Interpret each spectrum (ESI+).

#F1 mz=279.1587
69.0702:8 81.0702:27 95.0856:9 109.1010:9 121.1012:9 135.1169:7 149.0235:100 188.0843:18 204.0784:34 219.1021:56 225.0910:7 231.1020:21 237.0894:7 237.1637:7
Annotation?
Likely formula C16H22O4 ([M+H]+, ion C16H23O4+). Retention 0.2 min.
Structure candidates for C16H22O4 [M+H]+, most likely first: 0.10 Dibutyl phthalate, CCCCOC(=O)c1ccccc1C(=O)OCCCC | 0.90 none of these
Fragment ions: 231.1020 = C14H15O3+ | 219.1021 = C13H15O3+ | 204.0784 = C12H12O3+• | 188.0843 = C12H12O2+• | 149.0235 = C8H5O3+ | 109.1010 = C8H13+ | 95.0856 = C7H11+ | 81.0702 = C6H9+ | 69.0702 = C5H9+

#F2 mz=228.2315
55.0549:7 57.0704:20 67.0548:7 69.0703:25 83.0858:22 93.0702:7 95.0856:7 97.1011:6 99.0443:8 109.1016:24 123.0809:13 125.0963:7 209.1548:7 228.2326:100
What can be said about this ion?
The ion is C14H30NO+. Retention 0.2 min.
Fragment ions: 228.2326 = C14H30NO+ (precursor) | 109.1016 = C8H13+ | 97.1011 = C7H13+ | 95.0856 = C7H11+ | 93.0702 = C7H9+ | 83.0858 = C6H11+ | 69.0703 = C5H9+ | 67.0548 = C5H7+ | 57.0704 = C4H9+ | 55.0549 = C4H7+

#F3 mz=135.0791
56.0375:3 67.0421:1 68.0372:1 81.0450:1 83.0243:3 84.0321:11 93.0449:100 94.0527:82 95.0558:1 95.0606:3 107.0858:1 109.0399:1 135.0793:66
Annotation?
No confident match or formula. Retention 0.2 min.

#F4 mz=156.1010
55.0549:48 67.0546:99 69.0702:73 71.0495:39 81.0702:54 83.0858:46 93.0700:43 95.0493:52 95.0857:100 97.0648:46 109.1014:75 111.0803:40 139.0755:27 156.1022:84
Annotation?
The ion is C8H14NO2+. Retention 0.4 min.
Fragment ions: 156.1022 = C8H14NO2+ (precursor) | 139.0755 = C8H11O2+ | 111.0803 = C7H11O+ | 97.0648 = C6H9O+ | 95.0857 = C7H11+ | 95.0493 = C6H7O+ | 93.0700 = C7H9+ | 83.0858 = C6H11+ | 81.0702 = C6H9+ | 71.0495 = C4H7O+ | 69.0702 = C5H9+ | 67.0546 = C5H7+ | 55.0549 = C4H7+

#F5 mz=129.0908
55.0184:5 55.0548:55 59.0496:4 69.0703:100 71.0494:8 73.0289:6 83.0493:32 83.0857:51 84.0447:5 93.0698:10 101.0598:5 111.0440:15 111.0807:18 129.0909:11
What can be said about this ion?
Likely formula C7H12O2 ([M+H]+, ion C7H13O2+). Retention 0.4 min.
Fragment ions: 129.0909 = C7H13O2+ (precursor) | 111.0807 = C7H11O+ | 101.0598 = C5H9O2+ | 93.0698 = C7H9+ | 83.0857 = C6H11+ | 83.0493 = C5H7O+ | 73.0289 = C3H5O2+ | 71.0494 = C4H7O+ | 69.0703 = C5H9+ | 59.0496 = C3H7O+ | 55.0548 = C4H7+ | 55.0184 = C3H3O+

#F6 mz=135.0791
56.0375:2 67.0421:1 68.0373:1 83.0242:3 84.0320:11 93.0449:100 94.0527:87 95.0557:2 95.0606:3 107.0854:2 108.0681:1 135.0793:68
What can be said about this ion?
Unassigned. Retention 0.4 min.

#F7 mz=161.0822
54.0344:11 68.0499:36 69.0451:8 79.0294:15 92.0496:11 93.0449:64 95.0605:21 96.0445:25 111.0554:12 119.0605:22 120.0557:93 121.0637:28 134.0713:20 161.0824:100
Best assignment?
The ion is C8H9N4+. Retention 0.4 min.
Fragment ions: 161.0824 = C8H9N4+ (precursor) | 134.0713 = C7H8N3+ | 121.0637 = C6H7N3+• | 120.0557 = C6H6N3+ | 119.0605 = C7H7N2+ | 95.0605 = C5H7N2+ | 93.0449 = C5H5N2+ | 92.0496 = C6H6N+ | 79.0294 = C4H3N2+ | 69.0451 = C3H5N2+ | 68.0499 = C4H6N+ | 54.0344 = C3H4N+

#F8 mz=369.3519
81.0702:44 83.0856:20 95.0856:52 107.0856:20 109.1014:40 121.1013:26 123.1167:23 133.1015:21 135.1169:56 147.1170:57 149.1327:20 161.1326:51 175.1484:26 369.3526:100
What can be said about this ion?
The ion is C27H45+. Retention 0.4 min.
Fragment ions: 369.3526 = C27H45+ (precursor) | 175.1484 = C13H19+ | 161.1326 = C12H17+ | 149.1327 = C11H17+ | 147.1170 = C11H15+ | 123.1167 = C9H15+ | 109.1014 = C8H13+ | 107.0856 = C8H11+ | 95.0856 = C7H11+ | 83.0856 = C6H11+ | 81.0702 = C6H9+

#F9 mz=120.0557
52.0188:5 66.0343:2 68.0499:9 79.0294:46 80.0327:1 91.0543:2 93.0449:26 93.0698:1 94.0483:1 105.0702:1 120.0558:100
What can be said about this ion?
The ion is C6H6N3+. Retention 0.4 min.
Fragment ions: 120.0558 = C6H6N3+ (precursor) | 93.0449 = C5H5N2+ | 79.0294 = C4H3N2+ | 66.0343 = C4H4N+ | 52.0188 = C3H2N+

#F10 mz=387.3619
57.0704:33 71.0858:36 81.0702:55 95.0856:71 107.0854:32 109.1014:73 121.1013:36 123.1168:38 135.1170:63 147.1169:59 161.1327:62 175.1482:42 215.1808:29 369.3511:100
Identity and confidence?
Likely formula C27H46O ([M+H]+, ion C27H47O+). Retention 0.4 min.
Structure candidates for C27H46O [M+H]+, most likely first: 0.17 Cholestan-3-One, CC(C)CCCC(C)C1CCC2C3CCC4CC(=O)CCC4(C)C3CCC12C | 0.05 CC(C)CCCC(C)C1CCC2C3CCC4CC(O)CCC45CC35CCC12C | 0.78 none of these
Fragment ions: 369.3511 = C27H45+ | 215.1808 = C16H23+ | 175.1482 = C13H19+ | 161.1327 = C12H17+ | 147.1169 = C11H15+ | 123.1168 = C9H15+ | 109.1014 = C8H13+ | 107.0854 = C8H11+ | 95.0856 = C7H11+ | 81.0702 = C6H9+ | 71.0858 = C5H11+ | 57.0704 = C4H9+

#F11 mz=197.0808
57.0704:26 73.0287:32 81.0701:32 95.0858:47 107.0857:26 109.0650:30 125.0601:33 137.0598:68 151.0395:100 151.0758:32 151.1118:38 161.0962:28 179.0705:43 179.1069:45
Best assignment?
Likely formula C10H12O4 ([M+H]+, ion C10H13O4+). Retention 0.5 min.
Fragment ions: 179.0705 = C10H11O3+ | 151.0758 = C9H11O2+ | 151.0395 = C8H7O3+ | 137.0598 = C8H9O2+ | 125.0601 = C7H9O2+ | 109.0650 = C7H9O+ | 107.0857 = C8H11+ | 95.0858 = C7H11+ | 81.0701 = C6H9+ | 73.0287 = C3H5O2+ | 57.0704 = C4H9+

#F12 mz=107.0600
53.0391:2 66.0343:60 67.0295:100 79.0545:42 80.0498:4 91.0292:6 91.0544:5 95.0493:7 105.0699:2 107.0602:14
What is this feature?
The ion is C6H7N2+. Retention 0.5 min.
Fragment ions: 107.0602 = C6H7N2+ (precursor) | 91.0292 = C5H3N2+ | 80.0498 = C5H6N+ | 67.0295 = C3H3N2+ | 66.0343 = C4H4N+

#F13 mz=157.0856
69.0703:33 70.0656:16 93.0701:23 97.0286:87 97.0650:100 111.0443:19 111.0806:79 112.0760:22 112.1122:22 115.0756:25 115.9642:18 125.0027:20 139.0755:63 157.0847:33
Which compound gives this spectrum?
The ion is best explained as C8H13O3+. Retention 0.6 min.
Fragment ions: 157.0847 = C8H13O3+ (precursor) | 139.0755 = C8H11O2+ | 115.0756 = C6H11O2+ | 111.0806 = C7H11O+ | 111.0443 = C6H7O2+ | 97.0650 = C6H9O+ | 97.0286 = C5H5O2+ | 93.0701 = C7H9+ | 69.0703 = C5H9+

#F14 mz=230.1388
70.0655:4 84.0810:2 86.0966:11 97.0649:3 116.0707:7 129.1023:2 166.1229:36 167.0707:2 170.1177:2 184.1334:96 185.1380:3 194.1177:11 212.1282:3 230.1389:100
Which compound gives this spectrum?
Likely formula C11H19NO4 ([M+H]+, ion C11H20NO4+). Retention 0.6 min.
Fragment ions: 230.1389 = C11H20NO4+ (precursor) | 194.1177 = C11H16NO2+ | 184.1334 = C10H18NO2+ | 166.1229 = C10H16NO+ | 116.0707 = C5H10NO2+ | 86.0966 = C5H12N+ | 70.0655 = C4H8N+

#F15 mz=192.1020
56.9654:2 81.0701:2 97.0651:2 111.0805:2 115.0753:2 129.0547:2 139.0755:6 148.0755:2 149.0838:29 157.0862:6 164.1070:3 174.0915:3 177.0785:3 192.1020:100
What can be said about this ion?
The ion is C11H14NO2+. Retention 0.6 min.
Fragment ions: 192.1020 = C11H14NO2+ (precursor) | 177.0785 = C10H11NO2+• | 174.0915 = C11H12NO+ | 164.1070 = C10H14NO+ | 149.0838 = C9H11NO+• | 148.0755 = C9H10NO+ | 139.0755 = C8H11O2+ | 115.0753 = C6H11O2+ | 111.0805 = C7H11O+ | 97.0651 = C6H9O+ | 81.0701 = C6H9+

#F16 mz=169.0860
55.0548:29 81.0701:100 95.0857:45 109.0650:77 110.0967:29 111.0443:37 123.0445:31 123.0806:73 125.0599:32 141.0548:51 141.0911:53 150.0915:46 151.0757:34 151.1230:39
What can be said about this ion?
Likely formula C9H12O3 ([M+H]+, ion C9H13O3+). Retention 0.6 min.
Structure candidates for C9H12O3 [M+H]+, most likely first: 0.06 8-oxaspiro[4.5]decane-7,9-dione, O=C1CC2(CCCC2)CC(=O)O1 | 0.05 Epoxyoxophorone, CC1(C)CC(=O)C2OC2(C)C1=O | 0.03 3-[(E)-pent-3-en-2-yl]oxolane-2,5-dione, CC=CC(C)C1CC(=O)OC1=O | 0.86 none of these
Fragment ions: 151.0757 = C9H11O2+ | 141.0911 = C8H13O2+ | 141.0548 = C7H9O3+ | 125.0599 = C7H9O2+ | 123.0445 = C7H7O2+ | 111.0443 = C6H7O2+ | 109.0650 = C7H9O+ | 95.0857 = C7H11+ | 81.0701 = C6H9+ | 55.0548 = C4H7+

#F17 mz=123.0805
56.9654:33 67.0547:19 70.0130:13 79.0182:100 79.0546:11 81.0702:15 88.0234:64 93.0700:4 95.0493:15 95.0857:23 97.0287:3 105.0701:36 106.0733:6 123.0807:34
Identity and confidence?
Likely formula C8H10O ([M+H]+, ion C8H11O+). Retention 0.7 min.
Fragment ions: 105.0701 = C8H9+ | 95.0857 = C7H11+ | 95.0493 = C6H7O+ | 81.0702 = C6H9+ | 79.0546 = C6H7+ | 79.0182 = C5H3O+ | 67.0547 = C5H7+

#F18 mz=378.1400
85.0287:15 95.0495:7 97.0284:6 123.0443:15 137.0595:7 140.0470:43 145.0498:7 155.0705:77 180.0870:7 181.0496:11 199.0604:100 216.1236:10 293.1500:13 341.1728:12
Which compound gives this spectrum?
Glucosyringic acid, COc1cc(C(=O)O)cc(OC)c1OC1OC(CO)C(O)C(O)C1O or a close isomer (C15H20O10, [M+NH4]+). Retention 0.7 min.
Structure candidates for C15H20O10 [M+NH4]+, most likely first: 0.39 Glucosyringic acid, COc1cc(C(=O)O)cc(OC)c1OC1OC(CO)C(O)C(O)C1O | 0.12 Benzoic acid + 1O, 2MeO, O-Hex, COc1cc(C(=O)OC2OC(CO)C(O)C(O)C2O)cc(OC)c1O | 0.49 none of these
Fragment ions: 216.1236 = C10H18NO4+ | 199.0604 = C9H11O5+ | 181.0496 = C9H9O4+ | 180.0870 = C6H14NO5+ | 155.0705 = C8H11O3+ | 145.0498 = C6H9O4+ | 140.0470 = C7H8O3+• | 137.0595 = C8H9O2+ | 123.0443 = C7H7O2+ | 97.0284 = C5H5O2+ | 95.0495 = C6H7O+ | 85.0287 = C4H5O2+

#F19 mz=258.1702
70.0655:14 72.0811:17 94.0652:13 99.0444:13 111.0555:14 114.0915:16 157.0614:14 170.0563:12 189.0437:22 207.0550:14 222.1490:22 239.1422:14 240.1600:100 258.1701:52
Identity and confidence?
Tentative composition C13H24NO4+. Retention 0.7 min.
Fragment ions: 258.1701 = C13H24NO4+ (precursor) | 240.1600 = C13H22NO3+ | 222.1490 = C13H20NO2+ | 114.0915 = C6H12NO+ | 99.0444 = C5H7O2+ | 94.0652 = C6H8N+ | 72.0811 = C4H10N+ | 70.0655 = C4H8N+

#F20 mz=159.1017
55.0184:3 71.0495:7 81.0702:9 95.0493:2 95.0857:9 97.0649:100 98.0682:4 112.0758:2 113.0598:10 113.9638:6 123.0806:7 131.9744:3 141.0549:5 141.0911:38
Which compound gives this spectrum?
Likely formula C8H14O3 ([M+H]+, ion C8H15O3+). Retention 0.7 min.
Fragment ions: 141.0911 = C8H13O2+ | 113.0598 = C6H9O2+ | 97.0649 = C6H9O+ | 95.0857 = C7H11+ | 81.0702 = C6H9+ | 71.0495 = C4H7O+

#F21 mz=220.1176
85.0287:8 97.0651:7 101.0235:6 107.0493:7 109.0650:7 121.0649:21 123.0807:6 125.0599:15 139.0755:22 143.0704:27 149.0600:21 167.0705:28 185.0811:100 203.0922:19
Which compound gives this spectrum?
The ion is C9H18NO5+. Retention 0.8 min.
Fragment ions: 203.0922 = C9H15O5+ | 185.0811 = C9H13O4+ | 167.0705 = C9H11O3+ | 149.0600 = C9H9O2+ | 143.0704 = C7H11O3+ | 139.0755 = C8H11O2+ | 125.0599 = C7H9O2+ | 121.0649 = C8H9O+ | 109.0650 = C7H9O+ | 107.0493 = C7H7O+ | 101.0235 = C4H5O3+ | 97.0651 = C6H9O+ | 85.0287 = C4H5O2+

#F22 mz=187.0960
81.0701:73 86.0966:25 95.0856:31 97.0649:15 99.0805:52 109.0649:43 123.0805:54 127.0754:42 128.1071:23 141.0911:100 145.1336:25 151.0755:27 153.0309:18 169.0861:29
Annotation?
C9H15O4+ fits the precursor and fragments; [M+H]+ of C9H14O4. Structure not assigned. Retention 0.8 min.
Fragment ions: 169.0861 = C9H13O3+ | 151.0755 = C9H11O2+ | 141.0911 = C8H13O2+ | 127.0754 = C7H11O2+ | 109.0649 = C7H9O+ | 99.0805 = C6H11O+ | 97.0649 = C6H9O+ | 95.0856 = C7H11+ | 81.0701 = C6H9+

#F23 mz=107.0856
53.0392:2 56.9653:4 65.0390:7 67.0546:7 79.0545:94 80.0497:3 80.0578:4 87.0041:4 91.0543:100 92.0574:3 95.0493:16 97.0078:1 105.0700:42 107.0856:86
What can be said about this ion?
The ion is C8H11+. Retention 0.8 min.
Fragment ions: 107.0856 = C8H11+ (precursor) | 91.0543 = C7H7+ | 79.0545 = C6H7+ | 67.0546 = C5H7+ | 65.0390 = C5H5+

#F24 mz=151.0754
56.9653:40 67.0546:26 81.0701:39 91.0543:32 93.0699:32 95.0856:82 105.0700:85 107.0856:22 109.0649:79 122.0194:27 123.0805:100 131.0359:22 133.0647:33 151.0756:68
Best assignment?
The ion is C9H11O2+. Retention 0.8 min.
Fragment ions: 151.0756 = C9H11O2+ (precursor) | 133.0647 = C9H9O+ | 109.0649 = C7H9O+ | 107.0856 = C8H11+ | 105.0700 = C8H9+ | 95.0856 = C7H11+ | 93.0699 = C7H9+ | 91.0543 = C7H7+ | 81.0701 = C6H9+ | 67.0546 = C5H7+

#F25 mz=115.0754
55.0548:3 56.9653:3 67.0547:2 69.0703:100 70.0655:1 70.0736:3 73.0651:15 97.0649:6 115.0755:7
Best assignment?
Likely formula C6H10O2 ([M+H]+, ion C6H11O2+). Retention 0.9 min.
Structure candidates for C6H10O2 [M+H]+, most likely first: 0.27 Caprolactone, O=C1CCCCCO1 | 0.05 5-Hexanolide, CC1CCCC(=O)O1 | 0.04 Gamma-Caprolactone, CCC1CCC(=O)O1 | 0.64 none of these
Fragment ions: 115.0755 = C6H11O2+ (precursor) | 97.0649 = C6H9O+ | 73.0651 = C4H9O+ | 69.0703 = C5H9+

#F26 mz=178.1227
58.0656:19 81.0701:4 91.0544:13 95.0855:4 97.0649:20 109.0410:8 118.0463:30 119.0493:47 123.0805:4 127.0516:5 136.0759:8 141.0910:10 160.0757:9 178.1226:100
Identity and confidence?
The ion is C11H16NO+. Retention 0.9 min.
Fragment ions: 178.1226 = C11H16NO+ (precursor) | 136.0759 = C8H10NO+ | 119.0493 = C8H7O+ | 97.0649 = C6H9O+ | 95.0855 = C7H11+ | 91.0544 = C7H7+ | 81.0701 = C6H9+ | 58.0656 = C3H8N+

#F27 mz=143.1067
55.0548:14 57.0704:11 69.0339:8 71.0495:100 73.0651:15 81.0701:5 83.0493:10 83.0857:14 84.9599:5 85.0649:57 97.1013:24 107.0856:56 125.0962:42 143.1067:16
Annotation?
The ion is C8H15O2+. Retention 0.9 min.
Fragment ions: 143.1067 = C8H15O2+ (precursor) | 107.0856 = C8H11+ | 97.1013 = C7H13+ | 85.0649 = C5H9O+ | 83.0857 = C6H11+ | 83.0493 = C5H7O+ | 81.0701 = C6H9+ | 73.0651 = C4H9O+ | 71.0495 = C4H7O+ | 69.0339 = C4H5O+ | 57.0704 = C4H9+ | 55.0548 = C4H7+

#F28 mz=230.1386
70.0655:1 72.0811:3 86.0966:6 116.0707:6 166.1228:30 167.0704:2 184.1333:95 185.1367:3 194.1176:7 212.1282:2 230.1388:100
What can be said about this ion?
Likely formula C11H19NO4 ([M+H]+, ion C11H20NO4+). Retention 0.9 min.
Fragment ions: 230.1388 = C11H20NO4+ (precursor) | 194.1176 = C11H16NO2+ | 184.1333 = C10H18NO2+ | 166.1228 = C10H16NO+ | 116.0707 = C5H10NO2+ | 86.0966 = C5H12N+

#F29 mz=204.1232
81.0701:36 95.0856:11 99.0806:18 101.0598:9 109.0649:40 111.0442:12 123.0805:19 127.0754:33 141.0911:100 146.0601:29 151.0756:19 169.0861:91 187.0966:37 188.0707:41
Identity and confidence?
Likely formula C9H14O4 ([M+NH4]+, ion C9H18NO4+). Retention 0.9 min.
Fragment ions: 187.0966 = C9H15O4+ | 169.0861 = C9H13O3+ | 151.0756 = C9H11O2+ | 141.0911 = C8H13O2+ | 127.0754 = C7H11O2+ | 111.0442 = C6H7O2+ | 109.0649 = C7H9O+ | 101.0598 = C5H9O2+ | 99.0806 = C6H11O+ | 95.0856 = C7H11+ | 81.0701 = C6H9+

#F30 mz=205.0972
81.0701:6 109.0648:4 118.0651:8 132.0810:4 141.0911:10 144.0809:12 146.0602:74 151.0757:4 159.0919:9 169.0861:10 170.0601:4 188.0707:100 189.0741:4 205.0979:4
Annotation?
C11H12N2O2, [M+H]+: Tryptophan or an isomer (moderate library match). c1(CC(N)C(=O)O)c[nH]c2ccccc12 The isomer O=C(O)CNCc1c[nH]c2ccccc12 fits about as well. Retention 1.0 min.
Fragment ions: 205.0979 = C11H13N2O2+ (precursor) | 188.0707 = C11H10NO2+ | 170.0601 = C11H8NO+ | 159.0919 = C10H11N2+ | 146.0602 = C9H8NO+ | 144.0809 = C10H10N+ | 132.0810 = C9H10N+ | 118.0651 = C8H8N+

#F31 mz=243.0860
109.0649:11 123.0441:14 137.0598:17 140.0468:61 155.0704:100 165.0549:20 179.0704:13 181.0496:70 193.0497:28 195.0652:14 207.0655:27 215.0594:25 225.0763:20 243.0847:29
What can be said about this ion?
Likely formula C11H14O6 ([M+H]+, ion C11H15O6+). Retention 1.0 min.
Structure candidates for C11H14O6 [M+H]+, most likely first: 0.48 2,3-dihydroxy-1-(4-hydroxy-3,5-dimethoxyphenyl)propan-1-one, COc1cc(C(=O)C(O)CO)cc(OC)c1O | 0.04 methyl 2-hydroxy-2-(4-hydroxy-3,5-dimethoxyphenyl)acetate, COC(=O)C(O)c1cc(OC)c(O)c(OC)c1 | 0.48 none of these
Fragment ions: 243.0847 = C11H15O6+ (precursor) | 225.0763 = C11H13O5+ | 207.0655 = C11H11O4+ | 195.0652 = C10H11O4+ | 193.0497 = C10H9O4+ | 181.0496 = C9H9O4+ | 179.0704 = C10H11O3+ | 165.0549 = C9H9O3+ | 155.0704 = C8H11O3+ | 140.0468 = C7H8O3+• | 137.0598 = C8H9O2+ | 123.0441 = C7H7O2+ | 109.0649 = C7H9O+

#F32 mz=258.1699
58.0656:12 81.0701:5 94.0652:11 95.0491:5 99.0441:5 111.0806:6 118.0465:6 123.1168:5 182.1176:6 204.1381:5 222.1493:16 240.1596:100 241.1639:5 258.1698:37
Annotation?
The ion is C13H24NO4+. Retention 1.0 min.
Fragment ions: 258.1698 = C13H24NO4+ (precursor) | 240.1596 = C13H22NO3+ | 222.1493 = C13H20NO2+ | 204.1381 = C13H18NO+ | 182.1176 = C10H16NO2+ | 123.1168 = C9H15+ | 111.0806 = C7H11O+ | 99.0441 = C5H7O2+ | 95.0491 = C6H7O+ | 94.0652 = C6H8N+ | 81.0701 = C6H9+ | 58.0656 = C3H8N+

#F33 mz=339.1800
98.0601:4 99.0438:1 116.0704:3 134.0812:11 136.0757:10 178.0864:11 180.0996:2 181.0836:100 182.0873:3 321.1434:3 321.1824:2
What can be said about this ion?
Unknown. Retention 1.1 min.

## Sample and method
Source: Homo sapiens
Mass spectrometer: Q Exactive
Preparation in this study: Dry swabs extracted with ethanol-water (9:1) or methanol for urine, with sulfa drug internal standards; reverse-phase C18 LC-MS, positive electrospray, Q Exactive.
Material: feces
Extract: ethanol-water (9:1)
Clinical group: healthy
Method: C18 positive ESI, Q Exactive
Title: Amerindians UrbanizationGradient
Repository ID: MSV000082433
